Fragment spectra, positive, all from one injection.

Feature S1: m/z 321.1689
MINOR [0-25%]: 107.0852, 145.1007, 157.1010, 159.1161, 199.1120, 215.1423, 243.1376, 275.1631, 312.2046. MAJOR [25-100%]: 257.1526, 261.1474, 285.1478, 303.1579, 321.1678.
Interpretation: The ion is C18H25O5+. Confidence 1.00. RT 384 s.
Assigned peaks: 107.0852 = C8H11+; 157.1010 = C12H13+; 159.1161 = C12H15+; 199.1120 = C14H15O+; 215.1423 = C15H19O+; 243.1376 = C16H19O2+ (C2H6O3 lost); 257.1526 = C17H21O2+ (CH2O2 + H2O lost); 261.1474 = C16H21O3+ (C2H4O2 lost); 275.1631 = C17H23O3+ (CH2O2 lost); 285.1478 = C18H21O3+ (2 H2O lost); 303.1579 = C18H23O4+ (H2O lost); 321.1678 = C18H25O5+ precursor

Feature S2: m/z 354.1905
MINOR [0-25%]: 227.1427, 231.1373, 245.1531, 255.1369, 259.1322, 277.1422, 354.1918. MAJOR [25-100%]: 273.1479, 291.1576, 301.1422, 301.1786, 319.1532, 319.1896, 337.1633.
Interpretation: The ion is C18H28NO6+. Confidence 1.00. RT 384 s.
Assigned peaks: 227.1427 = C16H19O+; 231.1373 = C15H19O2+; 245.1531 = C16H21O2+; 255.1369 = C17H19O2+ (CH9NO4 lost); 259.1322 = C16H19O3+ (C2H9NO3 lost); 273.1479 = C17H21O3+ (CH7NO3 lost); 277.1422 = C16H21O4+ (C2H7NO2 lost); 291.1576 = C17H23O4+ (CH5NO2 lost); 301.1422 = C18H21O4+ (2 H2O + NH3 lost); 319.1532 = C18H23O5+ (H2O + NH3 lost); 337.1633 = C18H25O6+ (NH3 lost); 354.1918 = C18H28NO6+ precursor

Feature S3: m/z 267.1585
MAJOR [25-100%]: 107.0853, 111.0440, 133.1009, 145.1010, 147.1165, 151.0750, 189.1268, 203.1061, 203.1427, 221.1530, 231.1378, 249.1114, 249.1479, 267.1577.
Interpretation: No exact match. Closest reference: parthenolide, C=C1C(=O)OC2C1CCC(C)=CCCC1(C)OC21 ([M+H]+ 249.1485), shifted by +18.0106 (+H2O). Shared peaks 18, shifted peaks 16. Ion formula C15H23O4+. Treat the relationship as a lead only. RT 384 s.
Assigned peaks: 107.0853 = C8H11+; 147.1165 = C11H15+; 151.0750 = C9H11O2+; 189.1268 = C13H17O+ (C2H6O3 lost); 203.1061 = C13H15O2+ (C2H8O2 lost); 203.1427 = C14H19O+ (CH2O2 + H2O lost); 221.1530 = C14H21O2+ (CH2O2 lost); 231.1378 = C15H19O2+ (2 H2O lost); 249.1479 = C15H21O3+ (H2O lost); 267.1577 = C15H23O4+ precursor

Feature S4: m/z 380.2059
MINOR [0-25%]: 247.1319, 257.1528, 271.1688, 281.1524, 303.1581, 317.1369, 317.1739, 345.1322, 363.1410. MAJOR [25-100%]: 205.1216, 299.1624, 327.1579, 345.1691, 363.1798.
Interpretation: The ion is C20H30NO6+. Confidence 1.00. RT 385 s.
Assigned peaks: 205.1216 = C13H17O2+; 247.1319 = C15H19O3+; 257.1528 = C17H21O2+; 271.1688 = C18H23O2+; 281.1524 = C19H21O2+ (CH9NO4 lost); 299.1624 = C19H23O3+ (CH7NO3 lost); 303.1581 = C18H23O4+ (C2H7NO2 lost); 317.1369 = C18H21O5+ (C2H9NO lost); 317.1739 = C19H25O4+ (CH5NO2 lost); 327.1579 = C20H23O4+ (2 H2O + NH3 lost); 345.1691 = C20H25O5+ (H2O + NH3 lost); 363.1798 = C20H27O6+ (NH3 lost)

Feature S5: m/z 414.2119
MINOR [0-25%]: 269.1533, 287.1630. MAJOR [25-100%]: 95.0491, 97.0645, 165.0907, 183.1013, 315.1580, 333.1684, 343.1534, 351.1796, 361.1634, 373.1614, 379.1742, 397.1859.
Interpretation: C20H32NO8+; most likely C20H28O8 as [M+NH4]+. No structure assigned. Confidence 0.95. RT 386 s.
Assigned peaks: 95.0491 = C6H7O+; 97.0645 = C6H9O+; 165.0907 = C10H13O2+; 183.1013 = C10H15O3+; 269.1533 = C18H21O2+; 287.1630 = C18H23O3+; 315.1580 = C19H23O4+ (CH9NO4 lost); 333.1684 = C19H25O5+ (CH7NO3 lost); 343.1534 = C20H23O5+ (H9NO3 lost); 351.1796 = C19H27O6+ (CH5NO2 lost); 361.1634 = C20H25O6+ (2 H2O + NH3 lost); 379.1742 = C20H27O7+ (H2O + NH3 lost); 397.1859 = C20H29O8+ (NH3 lost)

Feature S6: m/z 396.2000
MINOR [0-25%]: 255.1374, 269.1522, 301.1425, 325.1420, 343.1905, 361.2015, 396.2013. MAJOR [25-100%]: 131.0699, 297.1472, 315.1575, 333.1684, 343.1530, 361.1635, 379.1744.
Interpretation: C20H30NO7+; most likely C20H26O7 as [M+NH4]+. No structure assigned. Confidence 0.94. RT 386 s.
Assigned peaks: 131.0699 = C6H11O3+; 255.1374 = C17H19O2+; 269.1522 = C18H21O2+; 297.1472 = C19H21O3+ (CH9NO4 lost); 301.1425 = C18H21O4+ (C2H9NO3 lost); 315.1575 = C19H23O4+ (CH7NO3 lost); 325.1420 = C20H21O4+ (H9NO3 lost); 333.1684 = C19H25O5+ (CH5NO2 lost); 343.1530 = C20H23O5+ (2 H2O + NH3 lost); 361.1635 = C20H25O6+ (H2O + NH3 lost); 379.1744 = C20H27O7+ (NH3 lost); 396.2013 = C20H30NO7+ precursor

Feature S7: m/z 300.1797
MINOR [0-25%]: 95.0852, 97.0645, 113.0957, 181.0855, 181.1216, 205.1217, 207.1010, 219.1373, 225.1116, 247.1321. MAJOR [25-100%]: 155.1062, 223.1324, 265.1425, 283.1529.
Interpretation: C15H26NO5+; most likely C15H22O5 as [M+NH4]+. No structure assigned. Confidence 0.99. RT 387 s.
Assigned peaks: 95.0852 = C7H11+; 97.0645 = C6H9O+; 113.0957 = C7H13O+; 155.1062 = C9H15O2+; 181.0855 = C10H13O3+; 181.1216 = C11H17O2+; 205.1217 = C13H17O2+ (C2H9NO3 lost); 207.1010 = C12H15O3+ (C3H11NO2 lost); 219.1373 = C14H19O2+ (CH7NO3 lost); 223.1324 = C13H19O3+ (C2H7NO2 lost); 225.1116 = C12H17O4+ (C3H9NO lost); 247.1321 = C15H19O3+ (2 H2O + NH3 lost); 265.1425 = C15H21O4+ (H2O + NH3 lost); 283.1529 = C15H23O5+ (NH3 lost)

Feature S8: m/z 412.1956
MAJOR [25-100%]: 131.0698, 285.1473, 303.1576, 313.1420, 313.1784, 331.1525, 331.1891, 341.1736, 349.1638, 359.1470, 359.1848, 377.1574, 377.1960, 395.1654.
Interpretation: C20H30NO8+; most likely C20H26O8 as [M+NH4]+. No structure assigned. Confidence 0.96. RT 387 s.
Assigned peaks: 131.0698 = C6H11O3+; 285.1473 = C18H21O3+; 303.1576 = C18H23O4+; 313.1420 = C19H21O4+ (CH9NO4 lost); 331.1525 = C19H23O5+ (CH7NO3 lost); 349.1638 = C19H25O6+ (CH5NO2 lost); 359.1470 = C20H23O6+ (2 H2O + NH3 lost); 377.1574 = C20H25O7+ (H2O + NH3 lost)

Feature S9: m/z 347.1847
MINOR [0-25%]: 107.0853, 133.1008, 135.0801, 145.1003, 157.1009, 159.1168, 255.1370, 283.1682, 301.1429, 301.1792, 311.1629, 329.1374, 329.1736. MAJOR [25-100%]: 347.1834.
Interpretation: The ion is C20H27O5+. Confidence 0.99. RT 387 s.
Assigned peaks: 107.0853 = C8H11+; 135.0801 = C9H11O+; 157.1009 = C12H13+; 159.1168 = C12H15+; 255.1370 = C17H19O2+ (C3H8O3 lost); 283.1682 = C19H23O2+ (CH2O2 + H2O lost); 301.1429 = C18H21O4+ (C2H6O lost); 301.1792 = C19H25O3+ (CH2O2 lost); 311.1629 = C20H23O3+ (2 H2O lost); 329.1736 = C20H25O4+ (H2O lost); 347.1834 = C20H27O5+ precursor

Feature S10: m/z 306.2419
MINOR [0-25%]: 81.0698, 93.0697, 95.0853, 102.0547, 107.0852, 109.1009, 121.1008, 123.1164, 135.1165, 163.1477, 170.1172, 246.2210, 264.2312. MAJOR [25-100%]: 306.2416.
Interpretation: The ion is C19H32NO2+. Confidence 0.99. RT 388 s.
Assigned peaks: 81.0698 = C6H9+; 93.0697 = C7H9+; 95.0853 = C7H11+; 102.0547 = C4H8NO2+; 107.0852 = C8H11+; 109.1009 = C8H13+; 123.1164 = C9H15+; 135.1165 = C10H15+; 163.1477 = C12H19+; 170.1172 = C9H16NO2+; 246.2210 = C17H28N+ (C2H4O2 lost); 264.2312 = C17H30NO+ (C2H2O lost); 306.2416 = C19H32NO2+ precursor

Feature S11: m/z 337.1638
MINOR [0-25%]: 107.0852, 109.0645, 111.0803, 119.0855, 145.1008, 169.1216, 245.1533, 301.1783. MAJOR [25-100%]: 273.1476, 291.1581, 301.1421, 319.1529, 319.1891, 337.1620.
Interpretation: The ion is C18H25O6+. Confidence 1.00. RT 388 s.
Assigned peaks: 107.0852 = C8H11+; 109.0645 = C7H9O+; 111.0803 = C7H11O+; 119.0855 = C9H11+; 169.1216 = C10H17O2+; 245.1533 = C16H21O2+ (C2H4O4 lost); 273.1476 = C17H21O3+ (CH2O2 + H2O lost); 291.1581 = C17H23O4+ (CH2O2 lost); 301.1421 = C18H21O4+ (2 H2O lost); 319.1529 = C18H23O5+ (H2O lost); 337.1620 = C18H25O6+ precursor

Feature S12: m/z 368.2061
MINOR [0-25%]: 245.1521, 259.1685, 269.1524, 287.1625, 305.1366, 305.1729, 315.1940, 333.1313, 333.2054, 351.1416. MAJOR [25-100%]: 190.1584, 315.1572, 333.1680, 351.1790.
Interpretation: The ion is C19H30NO6+. Confidence 1.00. RT 388 s.
Assigned peaks: 190.1584 = C13H20N+; 245.1521 = C16H21O2+; 259.1685 = C17H23O2+; 269.1524 = C18H21O2+ (CH9NO4 lost); 287.1625 = C18H23O3+ (CH7NO3 lost); 305.1366 = C17H21O5+ (C2H9NO lost); 305.1729 = C18H25O4+ (CH5NO2 lost); 333.1680 = C19H25O5+ (H2O + NH3 lost); 351.1790 = C19H27O6+ (NH3 lost)

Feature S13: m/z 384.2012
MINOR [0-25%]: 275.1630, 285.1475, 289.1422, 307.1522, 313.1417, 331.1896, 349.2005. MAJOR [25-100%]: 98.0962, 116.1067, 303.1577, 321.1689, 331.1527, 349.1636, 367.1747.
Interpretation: The ion is C19H30NO7+. Confidence 1.00. RT 389 s.
Assigned peaks: 275.1630 = C17H23O3+; 285.1475 = C18H21O3+ (CH9NO4 lost); 289.1422 = C17H21O4+ (C2H9NO3 lost); 303.1577 = C18H23O4+ (CH7NO3 lost); 307.1522 = C17H23O5+ (C2H7NO2 lost); 313.1417 = C19H21O4+ (H9NO3 lost); 321.1689 = C18H25O5+ (CH5NO2 lost); 331.1527 = C19H23O5+ (2 H2O + NH3 lost); 349.1636 = C19H25O6+ (H2O + NH3 lost); 367.1747 = C19H27O7+ (NH3 lost)

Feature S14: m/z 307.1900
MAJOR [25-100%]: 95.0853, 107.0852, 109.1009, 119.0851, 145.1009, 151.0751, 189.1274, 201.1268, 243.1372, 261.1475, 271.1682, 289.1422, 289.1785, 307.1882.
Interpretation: The ion is C18H27O4+. Confidence 1.00. RT 389 s.
Assigned peaks: 95.0853 = C7H11+; 107.0852 = C8H11+; 109.1009 = C8H13+; 119.0851 = C9H11+; 151.0751 = C9H11O2+; 189.1274 = C13H17O+; 201.1268 = C14H17O+; 243.1372 = C16H19O2+ (C2H8O2 lost); 261.1475 = C16H21O3+ (C2H6O lost); 271.1682 = C18H23O2+ (2 H2O lost); 289.1785 = C18H25O3+ (H2O lost); 307.1882 = C18H27O4+ precursor

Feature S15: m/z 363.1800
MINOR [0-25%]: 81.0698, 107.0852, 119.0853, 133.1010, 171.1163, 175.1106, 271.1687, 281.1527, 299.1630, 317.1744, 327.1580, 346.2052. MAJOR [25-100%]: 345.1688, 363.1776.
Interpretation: The ion is C20H27O6+. Confidence 1.00. RT 389 s.
Assigned peaks: 81.0698 = C6H9+; 107.0852 = C8H11+; 119.0853 = C9H11+; 171.1163 = C13H15+; 175.1106 = C12H15O+; 271.1687 = C18H23O2+ (C2H4O4 lost); 281.1527 = C19H21O2+ (CH6O4 lost); 299.1630 = C19H23O3+ (CH2O2 + H2O lost); 317.1744 = C19H25O4+ (CH2O2 lost); 327.1580 = C20H23O4+ (2 H2O lost); 345.1688 = C20H25O5+ (H2O lost); 363.1776 = C20H27O6+ precursor

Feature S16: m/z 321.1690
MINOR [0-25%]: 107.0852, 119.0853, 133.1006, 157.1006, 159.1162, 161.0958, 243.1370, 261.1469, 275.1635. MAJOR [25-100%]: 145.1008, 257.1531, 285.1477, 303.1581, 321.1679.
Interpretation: The ion is C18H25O5+. Confidence 1.00. RT 390 s.
Assigned peaks: 107.0852 = C8H11+; 119.0853 = C9H11+; 157.1006 = C12H13+; 159.1162 = C12H15+; 161.0958 = C11H13O+; 243.1370 = C16H19O2+ (C2H6O3 lost); 257.1531 = C17H21O2+ (CH2O2 + H2O lost); 275.1635 = C17H23O3+ (CH2O2 lost); 285.1477 = C18H21O3+ (2 H2O lost); 303.1581 = C18H23O4+ (H2O lost); 321.1679 = C18H25O5+ precursor

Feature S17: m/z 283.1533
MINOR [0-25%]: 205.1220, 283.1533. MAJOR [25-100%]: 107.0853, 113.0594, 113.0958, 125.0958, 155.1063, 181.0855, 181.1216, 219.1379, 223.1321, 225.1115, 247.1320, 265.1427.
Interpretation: The ion is C15H23O5+. Confidence 1.00. RT 391 s.
Assigned peaks: 107.0853 = C8H11+; 113.0594 = C6H9O2+; 113.0958 = C7H13O+; 125.0958 = C8H13O+; 155.1063 = C9H15O2+; 181.0855 = C10H13O3+; 181.1216 = C11H17O2+; 205.1220 = C13H17O2+ (C2H6O3 lost); 219.1379 = C14H19O2+ (CH2O2 + H2O lost); 223.1321 = C13H19O3+ (C2H4O2 lost); 225.1115 = C12H17O4+ (C3H6O lost); 247.1320 = C15H19O3+ (2 H2O lost); 265.1427 = C15H21O4+ (H2O lost); 283.1533 = C15H23O5+ precursor

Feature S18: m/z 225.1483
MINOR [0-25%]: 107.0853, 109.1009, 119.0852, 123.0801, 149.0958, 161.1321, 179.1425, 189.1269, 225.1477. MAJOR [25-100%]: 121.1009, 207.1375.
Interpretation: C13H21O3+; most likely C13H20O3 as [M+H]+. No structure assigned. Confidence 0.94. RT 391 s.
Assigned peaks: 107.0853 = C8H11+; 109.1009 = C8H13+; 119.0852 = C9H11+; 123.0801 = C8H11O+; 149.0958 = C10H13O+ (C3H8O2 lost); 161.1321 = C12H17+ (CH2O2 + H2O lost); 179.1425 = C12H19O+ (CH2O2 lost); 189.1269 = C13H17O+ (2 H2O lost); 207.1375 = C13H19O2+ (H2O lost); 225.1477 = C13H21O3+ precursor

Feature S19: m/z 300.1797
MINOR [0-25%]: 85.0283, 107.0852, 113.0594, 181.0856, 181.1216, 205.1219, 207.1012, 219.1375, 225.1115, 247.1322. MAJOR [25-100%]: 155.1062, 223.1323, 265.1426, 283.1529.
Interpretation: C15H26NO5+; most likely C15H22O5 as [M+NH4]+. No structure assigned. Confidence 0.97. RT 392 s.
Assigned peaks: 85.0283 = C4H5O2+; 107.0852 = C8H11+; 113.0594 = C6H9O2+; 155.1062 = C9H15O2+; 181.0856 = C10H13O3+; 181.1216 = C11H17O2+; 205.1219 = C13H17O2+ (C2H9NO3 lost); 207.1012 = C12H15O3+ (C3H11NO2 lost); 219.1375 = C14H19O2+ (CH7NO3 lost); 223.1323 = C13H19O3+ (C2H7NO2 lost); 225.1115 = C12H17O4+ (C3H9NO lost); 247.1322 = C15H19O3+ (2 H2O + NH3 lost); 265.1426 = C15H21O4+ (H2O + NH3 lost); 283.1529 = C15H23O5+ (NH3 lost)

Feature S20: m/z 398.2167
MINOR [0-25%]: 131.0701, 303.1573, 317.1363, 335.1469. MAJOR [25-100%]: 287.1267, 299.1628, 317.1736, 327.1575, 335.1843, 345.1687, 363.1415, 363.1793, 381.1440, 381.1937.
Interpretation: C20H32NO7+; most likely C20H28O7 as [M+NH4]+. No structure assigned. Confidence 0.96. RT 393 s.
Assigned peaks: 131.0701 = C6H11O3+; 287.1267 = C17H19O4+; 299.1628 = C19H23O3+ (CH9NO4 lost); 303.1573 = C18H23O4+ (C2H9NO3 lost); 317.1736 = C19H25O4+ (CH7NO3 lost); 327.1575 = C20H23O4+ (H9NO3 lost); 335.1843 = C19H27O5+ (CH5NO2 lost); 345.1687 = C20H25O5+ (2 H2O + NH3 lost); 363.1793 = C20H27O6+ (H2O + NH3 lost)
